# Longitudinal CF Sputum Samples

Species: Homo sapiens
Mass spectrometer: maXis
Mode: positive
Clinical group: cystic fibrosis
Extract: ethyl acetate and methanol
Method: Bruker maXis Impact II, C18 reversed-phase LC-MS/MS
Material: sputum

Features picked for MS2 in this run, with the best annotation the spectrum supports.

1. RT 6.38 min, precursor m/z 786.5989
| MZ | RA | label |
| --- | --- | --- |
| 85.100 | 39 |  |
| 99.114 | 83 |  |
| 110.075 | 40 |  |
| 125.026 | 39 |  |
| 133.090 | 35 |  |
| 137.056 | 37 |  |
| 137.132 | 44 | C10H17+ |
| 149.132 | 74 | C11H17+ |
| 184.073 | 1000 |  |
| 185.081 | 45 | C9H13O4+ |
| 207.055 | 44 |  |
| 207.999 | 41 | C5H7NO6P+ |
| 265.263 | 50 |  |
| 267.269 | 68 | C18H35O+ |
| 306.285 | 33 |  |
| 339.288 | 82 | C21H39O3+ |
| 341.299 | 61 |  |
| 354.296 | 58 |  |
| 481.984 | 33 |  |
| 601.530 | 42 |  |
| 603.532 | 216 | C39H71O4+ |
| 604.532 | 147 | C38H70NO4+ |
| 605.546 | 944 |  |
| 658.169 | 36 |  |
| 673.200 | 36 |  |
| 737.391 | 47 |  |
| 754.410 | 57 |  |
| 786.597 | 45 | C44H85NO8P+ precursor |
Interpretation: Lipid: PC 36:2 (C44H84NO8P, [M+H]+).

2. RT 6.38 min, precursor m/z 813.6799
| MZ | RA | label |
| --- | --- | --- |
| 120.961 | 63 |  |
| 137.141 | 90 |  |
| 138.055 | 89 | C7H8NO2+ |
| 184.073 | 1000 |  |
| 193.952 | 66 |  |
| 197.048 | 61 |  |
| 207.994 | 285 |  |
| 262.111 | 65 |  |
| 292.103 | 87 |  |
| 345.279 | 61 | C23H37O2+ |
| 423.279 | 75 |  |
| 457.214 | 62 |  |
| 466.549 | 92 |  |
| 605.546 | 113 |  |
| 610.972 | 113 |  |
| 627.538 | 122 |  |
| 629.558 | 117 | C38H78O4P+ |
| 629.763 | 61 |  |
| 630.545 | 91 |  |
| 631.563 | 73 |  |
| 631.624 | 88 |  |
| 632.604 | 59 | C38H83NO3P+ |
| 639.783 | 58 |  |
| 654.699 | 58 |  |
| 669.639 | 91 |  |
| 681.794 | 91 |  |
| 747.504 | 106 |  |
| 756.014 | 79 |  |
Interpretation: Fragments are those of a sphingomyelin. Mass fits SM 42:2;O2, C47H93N2O6P, as [M+H]+.

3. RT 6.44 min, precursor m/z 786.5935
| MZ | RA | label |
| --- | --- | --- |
| 138.049 | 31 |  |
| 184.072 | 1000 |  |
| 185.066 | 42 |  |
| 337.281 | 30 |  |
| 339.285 | 35 |  |
| 339.346 | 40 |  |
| 350.216 | 32 |  |
| 421.262 | 33 |  |
| 472.997 | 38 |  |
| 496.929 | 36 |  |
| 602.525 | 46 |  |
| 603.534 | 126 | C39H71O4+ |
| 604.538 | 84 |  |
| 605.549 | 592 | C39H73O4+ |
| 606.547 | 34 |  |
| 784.586 | 62 |  |
| 786.603 | 100 | C44H85NO8P+ precursor |
Interpretation: Composition C44H85NO8P+; not identified further.

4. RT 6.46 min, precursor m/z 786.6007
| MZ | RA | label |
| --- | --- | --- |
| 184.073 | 1000 |  |
| 185.076 | 30 |  |
| 265.247 | 43 |  |
| 267.280 | 34 |  |
| 341.301 | 50 |  |
| 555.652 | 31 |  |
| 603.532 | 254 | C39H71O4+ |
| 604.534 | 36 |  |
| 605.546 | 420 |  |
| 606.557 | 73 |  |
| 784.594 | 33 |  |
| 786.601 | 72 |  |
Interpretation: Composition C44H85NO8P+; not identified further.

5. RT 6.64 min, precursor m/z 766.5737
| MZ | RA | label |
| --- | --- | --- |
| 120.979 | 77 |  |
| 126.002 | 91 |  |
| 175.029 | 75 |  |
| 184.074 | 1000 |  |
| 185.078 | 108 |  |
| 216.168 | 84 |  |
| 244.112 | 87 | C18H14N+ |
| 263.009 | 70 | C12H8O5P+ |
| 326.267 | 74 | C19H36NO3+ |
| 354.204 | 64 |  |
| 407.072 | 60 |  |
| 437.197 | 53 |  |
| 474.105 | 54 |  |
| 513.282 | 61 |  |
| 556.701 | 79 |  |
| 563.521 | 71 | C40H67O+ |
| 576.495 | 53 | C36H66NO4+ |
| 579.525 | 60 |  |
| 582.312 | 55 |  |
| 596.708 | 77 |  |
| 602.888 | 53 |  |
| 613.737 | 72 |  |
| 625.500 | 60 |  |
| 644.953 | 67 |  |
| 687.451 | 117 |  |
| 707.489 | 80 |  |
| 720.169 | 83 |  |
| 750.359 | 58 |  |
Interpretation: [M+H]+ of PC O-36:5, C44H80NO7P (rule-based lipid annotation).

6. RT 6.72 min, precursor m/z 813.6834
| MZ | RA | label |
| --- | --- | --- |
| 124.996 | 44 | C4HN2O3+ |
| 137.174 | 45 |  |
| 163.147 | 43 | C12H19+ |
| 184.073 | 1000 |  |
| 186.086 | 68 |  |
| 207.997 | 421 |  |
| 208.041 | 45 |  |
| 227.987 | 48 |  |
| 264.267 | 45 | C18H34N+ |
| 265.256 | 54 |  |
| 337.271 | 45 |  |
| 339.287 | 109 | C21H39O3+ |
| 341.304 | 53 | C21H41O3+ |
| 379.166 | 69 |  |
| 614.614 | 48 |  |
| 627.531 | 65 |  |
| 627.562 | 70 |  |
| 628.549 | 45 |  |
| 629.554 | 250 |  |
| 630.545 | 167 |  |
| 631.574 | 187 |  |
| 632.356 | 42 |  |
| 721.264 | 44 |  |
| 728.930 | 42 |  |
| 756.527 | 42 |  |
| 757.386 | 45 |  |
| 778.099 | 47 |  |
| 810.585 | 72 |  |
Interpretation: sphingomyelin; SM 42:2;O2; C47H93N2O6P; [M+H]+.

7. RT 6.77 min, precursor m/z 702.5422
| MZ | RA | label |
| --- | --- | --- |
| 95.086 | 74 | C7H11+ |
| 124.998 | 46 | C2H6O4P+ |
| 184.073 | 1000 |  |
| 185.074 | 104 |  |
| 280.268 | 49 |  |
| 337.271 | 131 | C21H37O3+ |
| 339.290 | 146 | C21H39O3+ |
| 340.293 | 101 |  |
| 364.261 | 52 |  |
Interpretation: Composition C39H77NO7P+; not identified further. Likely class: Glycerophospholipids.

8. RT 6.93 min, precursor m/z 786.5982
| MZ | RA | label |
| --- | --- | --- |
| 184.072 | 1000 |  |
| 603.536 | 110 | C39H71O4+ |
| 605.546 | 283 |  |
| 784.589 | 50 |  |
| 786.595 | 60 |  |
Interpretation: Fragments are those of a phosphatidylcholine. Mass fits PC 36:2, C44H84NO8P, as [M+H]+. Sum composition; the individual chains are not resolved.

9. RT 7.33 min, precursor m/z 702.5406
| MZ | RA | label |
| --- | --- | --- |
| 155.006 | 40 |  |
| 179.175 | 49 |  |
| 184.073 | 1000 |  |
| 185.073 | 117 |  |
| 263.238 | 41 | C18H31O+ |
| 279.266 | 61 | C19H35O+ |
| 337.274 | 174 | C21H37O3+ |
| 338.272 | 34 |  |
| 339.290 | 246 | C21H39O3+ |
| 340.294 | 81 |  |
| 364.261 | 54 |  |
| 365.261 | 56 |  |
Interpretation: Composition C39H77NO7P+; not identified further.

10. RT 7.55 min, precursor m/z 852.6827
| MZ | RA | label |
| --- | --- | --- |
| 184.071 | 1000 |  |
| 185.072 | 125 |  |
| 238.113 | 59 |  |
| 267.958 | 66 |  |
| 279.222 | 90 |  |
| 293.977 | 84 |  |
| 309.132 | 74 |  |
| 357.301 | 68 | C21H41O4+ |
| 366.130 | 61 |  |
| 405.014 | 62 |  |
| 504.351 | 58 |  |
| 575.635 | 67 |  |
| 578.353 | 62 |  |
| 591.536 | 97 | C38H71O4+ |
| 592.550 | 70 |  |
| 601.239 | 70 |  |
| 605.547 | 73 | C39H73O4+ |
| 756.543 | 75 |  |
| 762.947 | 66 |  |
| 796.476 | 61 |  |
| 807.992 | 298 |  |
| 808.971 | 57 |  |
| 815.942 | 61 |  |
| 820.605 | 71 |  |
| 821.027 | 94 |  |
| 834.903 | 62 |  |
| 850.051 | 69 |  |
| 852.671 | 157 |  |
Interpretation: Level 3: PC O-42:4 | C50H94NO7P | [M+H]+. Sum composition; the individual chains are not resolved.

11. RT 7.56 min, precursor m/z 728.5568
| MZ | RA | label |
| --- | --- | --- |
| 107.086 | 34 |  |
| 109.102 | 33 |  |
| 123.079 | 40 | C8H11O+ |
| 135.120 | 56 |  |
| 155.014 | 50 |  |
| 177.161 | 59 |  |
| 184.073 | 446 |  |
| 263.236 | 37 |  |
| 294.319 | 32 |  |
| 305.280 | 44 | C21H37O+ |
| 306.276 | 86 | C20H36NO+ |
| 307.302 | 102 |  |
| 337.273 | 1000 | C21H37O3+ |
| 338.273 | 198 |  |
| 339.288 | 407 | C21H39O3+ |
| 340.296 | 102 |  |
| 341.293 | 48 |  |
| 362.275 | 51 |  |
| 363.287 | 148 | C23H39O3+ |
| 364.256 | 33 |  |
| 390.272 | 61 |  |
| 392.295 | 94 |  |
| 393.297 | 42 |  |
| 542.496 | 48 |  |
| 585.531 | 59 |  |
| 587.538 | 98 | C39H71O3+ |
| 591.566 | 38 |  |
Interpretation: Composition C41H79NO7P+; not identified further.

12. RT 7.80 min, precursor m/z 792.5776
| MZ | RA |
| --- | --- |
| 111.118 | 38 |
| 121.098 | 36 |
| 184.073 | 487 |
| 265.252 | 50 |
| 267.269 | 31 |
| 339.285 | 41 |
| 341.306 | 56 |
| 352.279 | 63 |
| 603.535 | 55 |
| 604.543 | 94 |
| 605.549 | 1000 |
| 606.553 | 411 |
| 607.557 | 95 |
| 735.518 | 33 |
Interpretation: Not annotated.
